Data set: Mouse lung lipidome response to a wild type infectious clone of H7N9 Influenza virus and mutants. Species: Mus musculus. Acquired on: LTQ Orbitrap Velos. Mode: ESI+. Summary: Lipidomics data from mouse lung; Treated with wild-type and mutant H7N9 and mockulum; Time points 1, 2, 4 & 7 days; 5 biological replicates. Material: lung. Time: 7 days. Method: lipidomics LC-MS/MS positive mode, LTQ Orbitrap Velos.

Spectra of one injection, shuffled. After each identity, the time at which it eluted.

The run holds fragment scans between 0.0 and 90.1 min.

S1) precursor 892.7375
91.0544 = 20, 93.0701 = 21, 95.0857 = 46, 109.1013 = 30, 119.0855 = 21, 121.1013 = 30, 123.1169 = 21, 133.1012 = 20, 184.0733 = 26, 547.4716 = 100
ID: Level 3: TG 54:8 | C57H94O6 | [M+NH4]+. Sum composition; the individual chains are not resolved. Retention time: 68.1 min.
Peak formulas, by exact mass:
  m/z 91.0544 C7H7+
  m/z 93.0701 C7H9+
  m/z 95.0857 C7H11+
  m/z 109.1013 C8H13+
  m/z 119.0855 C9H11+
  m/z 121.1013 C9H13+
  m/z 123.1169 C9H15+
  m/z 133.1012 C10H13+
  m/z 547.4716 C35H63O4+

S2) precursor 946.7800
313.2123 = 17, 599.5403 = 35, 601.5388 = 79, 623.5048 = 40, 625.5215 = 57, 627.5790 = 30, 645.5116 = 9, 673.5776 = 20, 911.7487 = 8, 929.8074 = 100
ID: Precursor ion composition C61H104NO6+; no structure assigned. Retention time: 69.5 min.
Peak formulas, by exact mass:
  m/z 599.5403 C40H71O3+
  m/z 601.5388 C36H73O6+
  m/z 623.5048 C41H67O4+
  m/z 625.5215 C41H69O4+
  m/z 673.5776 C43H77O5+
  m/z 911.7487 C61H99O5+ (loss of H2O + NH3)

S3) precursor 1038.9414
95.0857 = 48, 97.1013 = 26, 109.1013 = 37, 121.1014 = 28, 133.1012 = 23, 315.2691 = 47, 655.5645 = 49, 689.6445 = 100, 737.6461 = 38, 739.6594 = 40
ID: Ion C67H124NO6+, likely [M+NH4]+ of C67H120O6; structure open. Class: Glycerolipids. Estimated probability 0.98. Retention time: 73.3 min.
Peak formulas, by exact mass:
  m/z 95.0857 C7H11+
  m/z 97.1013 C7H13+
  m/z 109.1013 C8H13+
  m/z 121.1014 C9H13+
  m/z 133.1012 C10H13+
  m/z 315.2691 C22H35O+
  m/z 655.5645 C43H75O4+
  m/z 689.6445 C45H85O4+
  m/z 737.6461 C49H85O4+
  m/z 739.6594 C49H87O4+

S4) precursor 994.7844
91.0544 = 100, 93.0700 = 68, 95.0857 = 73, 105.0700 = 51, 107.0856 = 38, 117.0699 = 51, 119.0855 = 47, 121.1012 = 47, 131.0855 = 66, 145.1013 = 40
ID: Tentative composition C65H104NO6+. Retention time: 68.6 min.
Peak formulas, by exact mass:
  m/z 91.0544 C7H7+
  m/z 93.0700 C7H9+
  m/z 95.0857 C7H11+
  m/z 105.0700 C8H9+
  m/z 107.0856 C8H11+
  m/z 117.0699 C9H9+
  m/z 119.0855 C9H11+
  m/z 121.1012 C9H13+
  m/z 131.0855 C10H11+
  m/z 145.1013 C11H13+

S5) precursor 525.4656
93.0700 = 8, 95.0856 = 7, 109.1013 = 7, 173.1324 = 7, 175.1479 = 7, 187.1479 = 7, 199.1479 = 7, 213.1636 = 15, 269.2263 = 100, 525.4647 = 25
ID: The ion is C36H61O2+. Estimated probability 1.00. Retention time: 65.5 min.
Peak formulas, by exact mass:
  m/z 93.0700 C7H9+
  m/z 95.0856 C7H11+
  m/z 109.1013 C8H13+
  m/z 173.1324 C13H17+
  m/z 175.1479 C13H19+
  m/z 187.1479 C14H19+
  m/z 199.1479 C15H19+
  m/z 213.1636 C16H21+
  m/z 269.2263 C20H29+
  m/z 525.4647 C36H61O2+ precursor

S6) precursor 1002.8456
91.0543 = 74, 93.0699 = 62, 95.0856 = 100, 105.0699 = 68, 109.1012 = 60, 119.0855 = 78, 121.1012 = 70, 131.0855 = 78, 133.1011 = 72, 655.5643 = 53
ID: Level 3: TG 62:9 | C65H108O6 | [M+NH4]+. Sum composition; the individual chains are not resolved. Retention time: 70.7 min.
Peak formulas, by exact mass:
  m/z 91.0543 C7H7+
  m/z 93.0699 C7H9+
  m/z 95.0856 C7H11+
  m/z 105.0699 C8H9+
  m/z 109.1012 C8H13+
  m/z 119.0855 C9H11+
  m/z 121.1012 C9H13+
  m/z 131.0855 C10H11+
  m/z 133.1011 C10H13+
  m/z 655.5643 C43H75O4+
